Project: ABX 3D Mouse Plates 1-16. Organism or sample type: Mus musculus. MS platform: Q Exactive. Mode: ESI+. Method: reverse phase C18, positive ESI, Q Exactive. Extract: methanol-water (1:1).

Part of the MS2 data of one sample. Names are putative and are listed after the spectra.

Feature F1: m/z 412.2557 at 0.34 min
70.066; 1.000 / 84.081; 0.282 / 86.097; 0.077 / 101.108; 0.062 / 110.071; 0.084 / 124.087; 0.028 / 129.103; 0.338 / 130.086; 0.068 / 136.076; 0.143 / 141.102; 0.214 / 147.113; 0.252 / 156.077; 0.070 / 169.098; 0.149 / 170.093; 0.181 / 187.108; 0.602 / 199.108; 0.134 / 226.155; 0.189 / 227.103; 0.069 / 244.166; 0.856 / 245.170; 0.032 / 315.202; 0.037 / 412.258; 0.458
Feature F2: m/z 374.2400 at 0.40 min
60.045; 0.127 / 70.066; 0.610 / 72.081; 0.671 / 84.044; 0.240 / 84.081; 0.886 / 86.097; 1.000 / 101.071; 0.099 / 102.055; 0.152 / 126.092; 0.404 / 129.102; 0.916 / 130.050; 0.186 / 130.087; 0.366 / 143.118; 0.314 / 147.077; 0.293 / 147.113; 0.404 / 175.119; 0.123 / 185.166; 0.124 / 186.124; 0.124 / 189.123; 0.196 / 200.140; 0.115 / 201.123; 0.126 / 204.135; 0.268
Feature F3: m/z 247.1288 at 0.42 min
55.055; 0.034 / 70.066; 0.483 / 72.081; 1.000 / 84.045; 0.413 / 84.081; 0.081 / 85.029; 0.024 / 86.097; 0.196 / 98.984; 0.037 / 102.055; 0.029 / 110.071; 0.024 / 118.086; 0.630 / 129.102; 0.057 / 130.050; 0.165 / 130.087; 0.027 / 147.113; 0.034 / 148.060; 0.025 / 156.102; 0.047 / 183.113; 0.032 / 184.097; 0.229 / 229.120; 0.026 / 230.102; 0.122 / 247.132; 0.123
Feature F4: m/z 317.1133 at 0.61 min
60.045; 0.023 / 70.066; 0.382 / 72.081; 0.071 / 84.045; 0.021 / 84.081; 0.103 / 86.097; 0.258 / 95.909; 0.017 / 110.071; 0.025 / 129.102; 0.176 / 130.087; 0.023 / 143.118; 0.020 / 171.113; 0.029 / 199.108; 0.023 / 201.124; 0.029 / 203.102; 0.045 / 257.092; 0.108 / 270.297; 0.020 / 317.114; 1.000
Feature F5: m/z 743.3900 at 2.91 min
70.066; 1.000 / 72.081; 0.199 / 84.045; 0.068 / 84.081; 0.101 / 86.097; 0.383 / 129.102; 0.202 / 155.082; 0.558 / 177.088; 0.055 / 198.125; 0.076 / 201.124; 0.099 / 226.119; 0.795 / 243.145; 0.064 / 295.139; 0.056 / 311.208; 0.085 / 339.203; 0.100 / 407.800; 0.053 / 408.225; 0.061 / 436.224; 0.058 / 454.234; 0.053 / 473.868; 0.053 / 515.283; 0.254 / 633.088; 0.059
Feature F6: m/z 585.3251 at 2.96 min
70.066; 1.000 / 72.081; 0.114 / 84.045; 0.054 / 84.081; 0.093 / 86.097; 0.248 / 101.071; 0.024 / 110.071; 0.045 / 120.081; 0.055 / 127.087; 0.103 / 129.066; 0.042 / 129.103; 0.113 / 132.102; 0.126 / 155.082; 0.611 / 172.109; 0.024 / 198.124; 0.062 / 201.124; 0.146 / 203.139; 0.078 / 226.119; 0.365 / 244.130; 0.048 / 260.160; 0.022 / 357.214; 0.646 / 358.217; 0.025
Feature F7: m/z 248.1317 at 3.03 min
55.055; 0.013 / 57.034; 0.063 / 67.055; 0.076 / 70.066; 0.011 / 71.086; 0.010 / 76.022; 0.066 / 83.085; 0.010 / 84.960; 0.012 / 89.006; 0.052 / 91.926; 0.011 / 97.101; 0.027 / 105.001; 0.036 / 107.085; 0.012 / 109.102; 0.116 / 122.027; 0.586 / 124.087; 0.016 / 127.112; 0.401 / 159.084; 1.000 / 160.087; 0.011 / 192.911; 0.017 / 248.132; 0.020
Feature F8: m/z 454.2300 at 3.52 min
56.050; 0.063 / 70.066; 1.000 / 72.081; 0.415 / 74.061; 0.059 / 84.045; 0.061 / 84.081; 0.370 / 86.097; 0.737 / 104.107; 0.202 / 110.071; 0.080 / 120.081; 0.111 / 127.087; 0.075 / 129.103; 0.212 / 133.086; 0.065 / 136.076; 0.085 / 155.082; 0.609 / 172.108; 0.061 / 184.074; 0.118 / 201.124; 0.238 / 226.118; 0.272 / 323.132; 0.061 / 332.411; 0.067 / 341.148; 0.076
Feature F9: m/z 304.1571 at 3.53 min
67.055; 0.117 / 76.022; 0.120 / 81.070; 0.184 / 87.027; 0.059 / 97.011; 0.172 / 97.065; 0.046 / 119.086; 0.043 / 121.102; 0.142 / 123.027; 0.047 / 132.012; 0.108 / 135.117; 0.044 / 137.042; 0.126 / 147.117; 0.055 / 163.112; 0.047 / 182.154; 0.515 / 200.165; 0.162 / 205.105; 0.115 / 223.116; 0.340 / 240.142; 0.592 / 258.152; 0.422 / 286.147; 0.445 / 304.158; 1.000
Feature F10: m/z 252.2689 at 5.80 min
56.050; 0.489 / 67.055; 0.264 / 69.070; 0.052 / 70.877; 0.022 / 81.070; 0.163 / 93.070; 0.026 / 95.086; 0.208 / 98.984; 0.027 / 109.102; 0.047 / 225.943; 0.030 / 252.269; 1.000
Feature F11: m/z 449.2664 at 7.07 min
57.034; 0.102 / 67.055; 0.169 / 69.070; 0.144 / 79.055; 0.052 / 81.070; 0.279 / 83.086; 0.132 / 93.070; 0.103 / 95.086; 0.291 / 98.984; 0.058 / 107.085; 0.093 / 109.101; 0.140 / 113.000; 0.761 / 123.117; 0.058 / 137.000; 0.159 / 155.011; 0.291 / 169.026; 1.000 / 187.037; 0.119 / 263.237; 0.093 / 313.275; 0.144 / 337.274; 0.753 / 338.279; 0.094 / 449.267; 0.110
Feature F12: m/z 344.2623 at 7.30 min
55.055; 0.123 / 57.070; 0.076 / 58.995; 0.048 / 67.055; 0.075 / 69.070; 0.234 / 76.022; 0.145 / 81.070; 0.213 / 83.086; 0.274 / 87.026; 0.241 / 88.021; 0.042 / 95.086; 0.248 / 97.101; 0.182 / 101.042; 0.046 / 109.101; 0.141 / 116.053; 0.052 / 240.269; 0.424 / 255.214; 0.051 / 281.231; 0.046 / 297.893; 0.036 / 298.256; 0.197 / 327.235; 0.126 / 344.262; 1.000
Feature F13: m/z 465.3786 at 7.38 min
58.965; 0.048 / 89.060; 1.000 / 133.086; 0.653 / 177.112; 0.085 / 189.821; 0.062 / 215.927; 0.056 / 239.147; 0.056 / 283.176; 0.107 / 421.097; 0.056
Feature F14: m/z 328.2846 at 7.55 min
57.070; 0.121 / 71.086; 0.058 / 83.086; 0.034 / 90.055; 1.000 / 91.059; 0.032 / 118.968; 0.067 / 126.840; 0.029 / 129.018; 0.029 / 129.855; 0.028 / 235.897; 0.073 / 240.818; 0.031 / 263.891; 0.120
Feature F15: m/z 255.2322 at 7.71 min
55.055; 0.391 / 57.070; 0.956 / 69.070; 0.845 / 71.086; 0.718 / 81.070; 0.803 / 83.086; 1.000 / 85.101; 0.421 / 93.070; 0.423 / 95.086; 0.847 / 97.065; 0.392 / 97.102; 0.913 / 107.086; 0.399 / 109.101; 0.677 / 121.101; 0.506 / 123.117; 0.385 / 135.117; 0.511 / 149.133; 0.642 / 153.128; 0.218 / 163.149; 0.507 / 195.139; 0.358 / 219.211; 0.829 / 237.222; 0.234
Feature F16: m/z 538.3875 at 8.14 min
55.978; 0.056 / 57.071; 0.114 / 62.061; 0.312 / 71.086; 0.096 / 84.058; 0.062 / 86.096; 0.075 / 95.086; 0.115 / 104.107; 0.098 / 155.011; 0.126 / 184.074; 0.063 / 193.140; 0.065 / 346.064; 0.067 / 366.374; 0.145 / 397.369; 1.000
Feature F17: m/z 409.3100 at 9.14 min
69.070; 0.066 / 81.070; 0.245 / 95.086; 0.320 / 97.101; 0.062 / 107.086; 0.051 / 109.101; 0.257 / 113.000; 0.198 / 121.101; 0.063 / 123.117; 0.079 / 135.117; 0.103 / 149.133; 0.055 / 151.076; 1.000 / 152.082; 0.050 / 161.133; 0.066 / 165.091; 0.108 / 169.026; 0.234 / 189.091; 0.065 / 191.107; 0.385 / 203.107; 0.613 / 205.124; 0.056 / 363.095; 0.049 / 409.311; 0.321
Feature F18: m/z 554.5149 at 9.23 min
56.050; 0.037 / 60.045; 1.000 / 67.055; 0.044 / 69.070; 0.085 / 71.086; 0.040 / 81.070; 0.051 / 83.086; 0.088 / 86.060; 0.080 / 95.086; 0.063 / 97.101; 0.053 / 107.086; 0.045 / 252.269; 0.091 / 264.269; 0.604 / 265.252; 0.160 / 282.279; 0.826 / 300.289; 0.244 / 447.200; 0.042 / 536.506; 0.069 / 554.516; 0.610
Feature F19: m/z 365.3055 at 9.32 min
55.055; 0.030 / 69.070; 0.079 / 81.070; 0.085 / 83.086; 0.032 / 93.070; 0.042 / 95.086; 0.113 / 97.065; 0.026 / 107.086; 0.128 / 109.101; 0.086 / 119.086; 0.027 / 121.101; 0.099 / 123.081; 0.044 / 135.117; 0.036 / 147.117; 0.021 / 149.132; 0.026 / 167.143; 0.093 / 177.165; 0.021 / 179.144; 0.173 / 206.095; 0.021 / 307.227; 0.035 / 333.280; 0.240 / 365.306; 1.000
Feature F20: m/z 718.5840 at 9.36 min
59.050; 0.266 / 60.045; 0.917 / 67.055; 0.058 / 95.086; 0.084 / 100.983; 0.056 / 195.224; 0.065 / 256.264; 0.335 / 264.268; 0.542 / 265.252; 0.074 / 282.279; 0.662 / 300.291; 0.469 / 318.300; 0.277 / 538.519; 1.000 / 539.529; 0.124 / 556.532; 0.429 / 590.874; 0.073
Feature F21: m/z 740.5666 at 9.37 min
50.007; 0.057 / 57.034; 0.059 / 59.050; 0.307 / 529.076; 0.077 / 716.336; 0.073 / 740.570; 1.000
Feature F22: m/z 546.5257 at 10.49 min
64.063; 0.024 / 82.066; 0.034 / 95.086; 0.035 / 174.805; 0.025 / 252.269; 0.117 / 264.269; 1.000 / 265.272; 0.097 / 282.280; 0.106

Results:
F1 (412.2557): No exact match. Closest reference: prolylprolyllysine, NCCCCC(NC(=O)C1CCCN1C(=O)C1CCCN1)C(=O)O ([M+H]+ 341.2183), shifted by +71.0371 (+C3H5NO). (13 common, 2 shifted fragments) Ion C19H34N5O5+, neutral C19H33N5O5. Treat the relationship as a lead only.
Fragment ions: m/z 70.066 C4H8N+ | m/z 84.081 C5H10N+ | m/z 86.097 C5H12N+ | m/z 101.108 C5H13N2+ | m/z 110.071 C5H8N3+ | m/z 129.103 C6H13N2O+ | m/z 130.086 C6H12NO2+ | m/z 136.076 C8H10NO+ | m/z 141.102 C7H13N2O+ | m/z 147.113 C6H15N2O2+ | m/z 156.077 C6H10N3O2+ | m/z 169.098 C8H13N2O2+ | m/z 187.108 C8H15N2O3+ | m/z 226.155 C11H20N3O2+ (C8H14N2O3 lost) | m/z 244.166 C11H22N3O3+ (C8H12N2O2 lost) | m/z 315.202 C14H27N4O4+ (C5H7NO lost) | m/z 412.258 C19H34N5O5+ precursor
F2 (374.2400): Ion C16H32N5O5+, likely [M+H]+ of C16H31N5O5; structure open. Likely class: Polypeptides.
Fragment ions: m/z 60.045 C2H6NO+ | m/z 70.066 C4H8N+ | m/z 72.081 C4H10N+ | m/z 84.044 C4H6NO+ | m/z 84.081 C5H10N+ | m/z 86.097 C5H12N+ | m/z 101.071 C4H9N2O+ | m/z 102.055 C4H8NO2+ | m/z 126.092 C7H12NO+ | m/z 129.102 C6H13N2O+ | m/z 130.050 C5H8NO3+ | m/z 130.087 C6H12NO2+ | m/z 143.118 C7H15N2O+ | m/z 147.077 C5H11N2O3+ | m/z 147.113 C6H15N2O2+ | m/z 175.119 C6H15N4O2+ (C10H17NO3 lost) | m/z 185.166 C10H21N2O+ (C6H11N3O4 lost) | m/z 186.124 C8H16N3O2+ (C8H16N2O3 lost) | m/z 200.140 C9H18N3O2+ (C7H14N2O3 lost) | m/z 201.123 C9H17N2O3+ (C7H15N3O2 lost) | m/z 204.135 C8H18N3O3+ (C8H14N2O2 lost)
F3 (247.1288): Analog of gamma-Glutamylleucine (CC(C)CC(NC(=O)CCC(N)C(=O)O)C(=O)O); mass difference -14.0157, -CH2. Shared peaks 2, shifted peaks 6. So [M+H]+ of C10H18N2O5. Reads as one CH2 fewer (demethylated form or lower homolog). The formula is firmer than the structure.
Fragment ions: m/z 72.081 C4H10N+ (C6H9NO5 lost) | m/z 84.045 C4H6NO+ (C6H13NO4 lost) | m/z 86.097 C5H12N+ (C5H7NO5 lost) | m/z 102.055 C4H8NO2+ (C6H11NO3 lost) | m/z 118.086 C5H12NO2+ (C5H7NO3 lost) | m/z 130.050 C5H8NO3+ (C5H11NO2 lost) | m/z 156.102 C8H14NO2+ (C2H5NO3 lost) | m/z 184.097 C9H14NO3+ (CH5NO2 lost) | m/z 229.120 C10H17N2O4+ (H2O lost) | m/z 230.102 C10H16NO5+ (NH3 lost) | m/z 247.132 C10H19N2O5+ precursor
F4 (317.1133): Level 4: C16H16N2O5 | [M+H]+.
Fragment ions: m/z 60.045 C2H6NO+ | m/z 70.066 C4H8N+ | m/z 72.081 C4H10N+ | m/z 84.045 C4H6NO+ | m/z 84.081 C5H10N+ | m/z 130.087 C6H12NO2+ (C10H5NO3 lost) | m/z 257.092 C14H13N2O3+ (C2H4O2 lost) | m/z 317.114 C16H17N2O5+ precursor
F5 (743.3900): Ion C32H55N8O12+, likely [M+H]+ of C32H54N8O12; structure open.
Fragment ions: m/z 70.066 C4H8N+ | m/z 72.081 C4H10N+ | m/z 84.045 C4H6NO+ | m/z 84.081 C5H10N+ | m/z 86.097 C5H12N+ | m/z 129.102 C6H13N2O+ | m/z 155.082 C7H11N2O2+ | m/z 177.088 C6H13N2O4+ | m/z 198.125 C9H16N3O2+ | m/z 201.124 C9H17N2O3+ | m/z 226.119 C10H16N3O3+ | m/z 243.145 C10H19N4O3+
F6 (585.3251): Ion C26H45N6O9+, likely [M+H]+ of C26H44N6O9; structure open. Likely class: Polypeptides.
Fragment ions: m/z 70.066 C4H8N+ | m/z 72.081 C4H10N+ | m/z 84.045 C4H6NO+ | m/z 84.081 C5H10N+ | m/z 86.097 C5H12N+ | m/z 110.071 C5H8N3+ | m/z 120.081 C8H10N+ | m/z 127.087 C6H11N2O+ | m/z 129.066 C5H9N2O2+ | m/z 129.103 C6H13N2O+ | m/z 132.102 C6H14NO2+ | m/z 155.082 C7H11N2O2+ | m/z 198.124 C9H16N3O2+ | m/z 201.124 C9H17N2O3+ | m/z 203.139 C9H19N2O3+ | m/z 226.119 C10H16N3O3+ | m/z 244.130 C10H18N3O4+
F7 (248.1317): Ion C11H22NO3S+, likely [M+H]+ of C11H21NO3S; structure open. Likely class: Carboxylic acids and derivatives.
Fragment ions: m/z 57.034 C3H5O+ (C8H17NO2S lost) | m/z 67.055 C5H7+ (C6H15NO3S lost) | m/z 76.022 C2H6NS+ (C9H16O3 lost) | m/z 89.006 C3H5OS+ (C8H17NO2 lost) | m/z 109.102 C8H13+ (C3H9NO3S lost) | m/z 122.027 C3H8NO2S+ (C8H14O lost) | m/z 127.112 C8H15O+ (C3H7NO2S lost) | m/z 159.084 C8H15OS+ (C3H7NO2 lost) | m/z 248.132 C11H22NO3S+ precursor
Candidates for C11H21NO3S [M+H]+, with the chance of each: CCCCCC(=O)CCSCC(N)C(=O)O (in silico), p=0.10 | not listed, p=0.90
F8 (454.2300): Ion C20H32N5O7+, likely [M+H]+ of C20H31N5O7; structure open. Likely class: Carboxylic acids and derivatives.
Fragment ions: m/z 56.050 C3H6N+ | m/z 70.066 C4H8N+ | m/z 72.081 C4H10N+ | m/z 74.061 C3H8NO+ | m/z 84.045 C4H6NO+ | m/z 84.081 C5H10N+ | m/z 86.097 C5H12N+ | m/z 104.107 C5H14NO+ | m/z 110.071 C5H8N3+ | m/z 120.081 C8H10N+ | m/z 127.087 C6H11N2O+ | m/z 129.103 C6H13N2O+ | m/z 133.086 C6H13O3+ | m/z 136.076 C8H10NO+ | m/z 155.082 C7H11N2O2+ | m/z 172.108 C7H14N3O2+ | m/z 201.124 C9H17N2O3+ | m/z 226.118 C10H16N3O3+
F9 (304.1571): Ion C14H26NO4S+, likely [M+H]+ of C14H25NO4S; structure open. Likely class: Carboxylic acids and derivatives.
Fragment ions: m/z 67.055 C5H7+ | m/z 76.022 C2H6NS+ | m/z 81.070 C6H9+ | m/z 87.027 C4H7S+ | m/z 97.011 C5H5S+ | m/z 97.065 C6H9O+ | m/z 119.086 C9H11+ (C5H15NO4S lost) | m/z 121.102 C9H13+ (C5H13NO4S lost) | m/z 123.027 C7H7S+ (C7H19NO4 lost) | m/z 132.012 C4H6NO2S+ (C10H20O2 lost) | m/z 135.117 C10H15+ (C4H11NO4S lost) | m/z 137.042 C8H9S+ (C6H17NO4 lost) | m/z 147.117 C11H15+ (C3H11NO4S lost) | m/z 163.112 C11H15O+ (C3H11NO3S lost) | m/z 182.154 C11H20NO+ (C3H6O3S lost) | m/z 200.165 C11H22NO2+ (C3H4O2S lost) | m/z 205.105 C13H17S+ (CH9NO4 lost) | m/z 223.116 C13H19OS+ (CH7NO3 lost) | m/z 240.142 C13H22NOS+ (CH2O2 + H2O lost) | m/z 258.152 C13H24NO2S+ (CH2O2 lost) | m/z 286.147 C14H24NO3S+ (H2O lost) | m/z 304.158 C14H26NO4S+ precursor
Candidates for C14H25NO4S [M+H]+, with the chance of each: O=C(O)CCCCCCCCCC1NC(C(=O)O)CS1 (in silico), p=0.15 | not listed, p=0.85
F10 (252.2689): Ion formula C17H34N+; adduct and structure open.
Fragment ions: m/z 56.050 C3H6N+ (C14H28 lost) | m/z 67.055 C5H7+ (C12H27N lost) | m/z 69.070 C5H9+ (C12H25N lost) | m/z 81.070 C6H9+ (C11H25N lost) | m/z 93.070 C7H9+ (C10H25N lost) | m/z 95.086 C7H11+ (C10H23N lost) | m/z 109.102 C8H13+ (C9H21N lost) | m/z 252.269 C17H34N+ precursor
F11 (449.2664): Ion C22H42O7P+, likely [M+H]+ of C22H41O7P; structure open.
Fragment ions: m/z 57.034 C3H5O+ | m/z 67.055 C5H7+ | m/z 69.070 C5H9+ | m/z 79.055 C6H7+ | m/z 81.070 C6H9+ | m/z 83.086 C6H11+ | m/z 93.070 C7H9+ | m/z 95.086 C7H11+ | m/z 98.984 H4O4P+ | m/z 107.085 C8H11+ | m/z 109.101 C8H13+ | m/z 113.000 CH6O4P+ | m/z 123.117 C9H15+ | m/z 137.000 C3H6O4P+ | m/z 155.011 C3H8O5P+ | m/z 169.026 C4H10O5P+ | m/z 187.037 C4H12O6P+ | m/z 263.237 C18H31O+ (C4H11O6P lost) | m/z 313.275 C19H37O3+ (C3H5O4P lost) | m/z 337.274 C21H37O3+ (CH5O4P lost) | m/z 449.267 C22H42O7P+ precursor
Candidates for C22H41O7P [M+H]+, with the chance of each: CCCCCC=CCC=CCCCCCCCC(=O)OCC(O)COP(=O)(O)OC, p=0.44 | CCCCCC=CCC=CCCCCCCCC(=O)OC(CO)COP(=O)(O)OC (in silico), p=0.05 | not listed, p=0.51
F12 (344.2623): Ion C19H38NO2S+, likely [M+H]+ of C19H37NO2S; structure open.
Fragment ions: m/z 55.055 C4H7+ | m/z 57.070 C4H9+ | m/z 58.995 C2H3S+ | m/z 67.055 C5H7+ | m/z 69.070 C5H9+ | m/z 76.022 C2H6NS+ | m/z 81.070 C6H9+ | m/z 83.086 C6H11+ | m/z 87.026 C4H7S+ | m/z 88.021 C3H6NS+ | m/z 95.086 C7H11+ | m/z 97.101 C7H13+ | m/z 101.042 C5H9S+ | m/z 109.101 C8H13+ | m/z 116.053 C5H10NS+ | m/z 240.269 C16H34N+ (C3H4O2S lost) | m/z 255.214 C16H31S+ (C3H7NO2 lost) | m/z 281.231 C18H33S+ (CH5NO2 lost) | m/z 298.256 C18H36NS+ (CH2O2 lost) | m/z 327.235 C19H35O2S+ (NH3 lost) | m/z 344.262 C19H38NO2S+ precursor
Candidates for C19H37NO2S [M+H]+, with the chance of each: CCCCCCCCCCCCCCCC1NC(C(=O)O)CS1 (in silico), p=0.21 | not listed, p=0.79
F13 (465.3786): Ion C25H53O7+, likely [M+H]+ of C25H52O7; structure open. Likely class: Organooxygen compounds.
Fragment ions: m/z 283.176 C12H27O7+ (C13H26 lost)
Candidates for C25H52O7 [M+H]+, with the chance of each: CCCCCCCCCCCCCOCCOCCOCCOCCOCCOCCO, p=0.18 | CCCCCCCCCCCC(C)OCCOCCOCCOCCOCCOCCO (in silico), p=0.09 | not listed, p=0.73
F14 (328.2846): Level 2: Ala-C16:0 | C19H37NO3 | [M+H]+ | CCCCCCCCCCCCCCCC(=O)NC(C)C(=O)O Chain isomers are possible.
Fragment ions: m/z 57.070 C4H9+ | m/z 71.086 C5H11+ | m/z 90.055 C3H8NO2+
F15 (255.2322): Ion formula C16H31O2+; adduct and structure open. Likely class: Fatty Acyls.
Fragment ions: m/z 55.055 C4H7+ | m/z 57.070 C4H9+ (C12H22O2 lost) | m/z 69.070 C5H9+ (C11H22O2 lost) | m/z 71.086 C5H11+ (C11H20O2 lost) | m/z 81.070 C6H9+ (C10H22O2 lost) | m/z 83.086 C6H11+ (C10H20O2 lost) | m/z 85.101 C6H13+ (C10H18O2 lost) | m/z 93.070 C7H9+ (C9H22O2 lost) | m/z 95.086 C7H11+ (C9H20O2 lost) | m/z 97.065 C6H9O+ (C10H22O lost) | m/z 97.102 C7H13+ (C9H18O2 lost) | m/z 107.086 C8H11+ (C8H20O2 lost) | m/z 109.101 C8H13+ (C8H18O2 lost) | m/z 121.101 C9H13+ (C7H18O2 lost) | m/z 123.117 C9H15+ (C7H16O2 lost) | m/z 135.117 C10H15+ (C6H16O2 lost) | m/z 153.128 C10H17O+ (C6H14O lost) | m/z 219.211 C16H27+ (2 H2O lost) | m/z 237.222 C16H29O+ (H2O lost)
F16 (538.3875): Ion formula C27H57NO7P+; adduct and structure open. Likely class: Glycerophospholipids.
Fragment ions: m/z 57.071 C4H9+ | m/z 62.061 C2H8NO+ | m/z 71.086 C5H11+ | m/z 86.096 C5H12N+ | m/z 95.086 C7H11+ | m/z 104.107 C5H14NO+ | m/z 155.011 C3H8O5P+ | m/z 184.074 C5H15NO4P+ | m/z 366.374 C24H48NO+ (C3H9O6P lost) | m/z 397.369 C25H49O3+ (C2H8NO4P lost)
F17 (409.3100): Ion formula C28H41O2+; adduct and structure open.
Fragment ions: m/z 69.070 C5H9+ | m/z 81.070 C6H9+ | m/z 95.086 C7H11+ | m/z 97.101 C7H13+ | m/z 107.086 C8H11+ | m/z 109.101 C8H13+ | m/z 121.101 C9H13+ | m/z 123.117 C9H15+ | m/z 135.117 C10H15+ | m/z 149.133 C11H17+ | m/z 151.076 C9H11O2+ | m/z 161.133 C12H17+ | m/z 165.091 C10H13O2+ | m/z 189.091 C12H13O2+ | m/z 191.107 C12H15O2+ | m/z 203.107 C13H15O2+ | m/z 409.311 C28H41O2+ precursor
Candidates for C28H42O3 [M+H-H2O]+, with the chance of each: 13'-Hydroxy-gamma-tocotrienol, CC(=CCCC(C)=CCCC(C)=CCCC1(C)CCc2cc(O)c(C)c(C)c2O1)CO, p=0.11 | not listed, p=0.89
F18 (554.5149): Ion formula C34H68NO4+; adduct and structure open.
Fragment ions: m/z 60.045 C2H6NO+ | m/z 67.055 C5H7+ | m/z 69.070 C5H9+ | m/z 71.086 C5H11+ | m/z 81.070 C6H9+ | m/z 83.086 C6H11+ | m/z 86.060 C4H8NO+ | m/z 95.086 C7H11+ | m/z 97.101 C7H13+ | m/z 107.086 C8H11+ | m/z 252.269 C17H34N+ | m/z 264.269 C18H34N+ | m/z 265.252 C18H33O+ | m/z 282.279 C18H36NO+ | m/z 300.289 C18H38NO2+ | m/z 536.506 C34H66NO3+ (H2O lost) | m/z 554.516 C34H68NO4+ precursor
F19 (365.3055): Ion formula C23H41O3+; adduct and structure open.
Fragment ions: m/z 55.055 C4H7+ | m/z 69.070 C5H9+ | m/z 81.070 C6H9+ | m/z 83.086 C6H11+ | m/z 93.070 C7H9+ | m/z 95.086 C7H11+ | m/z 97.065 C6H9O+ | m/z 107.086 C8H11+ | m/z 109.101 C8H13+ | m/z 119.086 C9H11+ | m/z 121.101 C9H13+ | m/z 123.081 C8H11O+ | m/z 135.117 C10H15+ | m/z 147.117 C11H15+ | m/z 149.132 C11H17+ | m/z 167.143 C11H19O+ (C12H22O2 lost) | m/z 177.165 C13H21+ (C10H20O3 lost) | m/z 179.144 C12H19O+ (C11H22O2 lost) | m/z 307.227 C19H31O3+ (C4H10 lost) | m/z 333.280 C22H37O2+ (CH4O lost) | m/z 365.306 C23H41O3+ precursor
F20 (718.5840): Lipid HexCer 34:0;O3 (C40H79NO9, [M+H]+); chains and positions are not fixed.
Fragment ions: m/z 59.050 C3H7O+ | m/z 60.045 C2H6NO+ | m/z 67.055 C5H7+ | m/z 95.086 C7H11+ | m/z 256.264 C16H34NO+ | m/z 264.268 C18H34N+ | m/z 265.252 C18H33O+ | m/z 282.279 C18H36NO+ | m/z 300.291 C18H38NO2+ | m/z 318.300 C18H40NO3+ | m/z 538.519 C34H68NO3+ (C6H12O6 lost) | m/z 556.532 C34H70NO4+ (C6H10O5 lost)
F21 (740.5666): Lipid HexCer 34:0;O3 (C40H79NO9, [M+Na]+); chains and positions are not fixed. Another ion of the same compound would help confirm this.
Fragment ions: m/z 57.034 C3H5O+ | m/z 59.050 C3H7O+ | m/z 740.570 C40H79NNaO9+ precursor
F22 (546.5257): Fragments are those of a ceramide. Mass fits Cer 18:1;O2/18:1, C36H69NO3, as [M+H-H2O]+.
Fragment ions: m/z 252.269 C17H34N+ | m/z 264.269 C18H34N+ | m/z 282.280 C18H36NO+
